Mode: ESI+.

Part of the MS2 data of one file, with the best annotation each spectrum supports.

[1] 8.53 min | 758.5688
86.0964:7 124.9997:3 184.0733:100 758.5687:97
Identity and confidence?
Lipid PC 34:2 (C42H80NO8P, [M+H]+); chains and positions are not fixed. (p = 0.99).
Peaks: 758.5687 precursor; 184.0733 C5H15NO4P+; 86.0964 C5H12N+

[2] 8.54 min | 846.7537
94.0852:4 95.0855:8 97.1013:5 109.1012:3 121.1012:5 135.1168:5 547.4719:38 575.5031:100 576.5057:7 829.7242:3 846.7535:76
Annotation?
triacylglycerol; TG 50:3; C53H96O6; [M+NH4]+. Sum composition; the individual chains are not resolved.
Peaks: 846.7535 precursor; 575.5031 C37H67O4+; 547.4719 C35H63O4+; 135.1168 C10H15+; 121.1012 C9H13+; 97.1013 C7H13+; 95.0855 C7H11+

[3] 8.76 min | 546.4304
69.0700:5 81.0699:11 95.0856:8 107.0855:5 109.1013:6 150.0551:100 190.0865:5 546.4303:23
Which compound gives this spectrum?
Ion formula C37H56NO2+; adduct and structure open. (p = 1.00).
Peaks: 546.4303 precursor; 190.0865 C11H12NO2+; 150.0551 C8H8NO2+; 109.1013 C8H13+; 107.0855 C8H11+; 95.0856 C7H11+; 81.0699 C6H9+; 69.0700 C5H9+

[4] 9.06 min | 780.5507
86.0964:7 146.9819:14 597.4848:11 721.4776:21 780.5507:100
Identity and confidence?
Lipid PC 34:2 (C42H80NO8P, [M+Na]+); chains and positions are not fixed. (p = 0.91).
Peaks: 780.5507 precursor; 721.4776 C39H71NaO8P+; 146.9819 C2H5NaO4P+; 86.0964 C5H12N+

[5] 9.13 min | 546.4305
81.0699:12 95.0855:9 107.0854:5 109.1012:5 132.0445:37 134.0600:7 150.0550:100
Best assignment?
Ion formula probably C37H56NO2+. (p = 0.83).
Peaks: 150.0550 C8H8NO2+; 134.0600 C8H8NO+; 132.0445 C8H6NO+; 109.1012 C8H13+; 107.0854 C8H11+; 95.0855 C7H11+; 81.0699 C6H9+
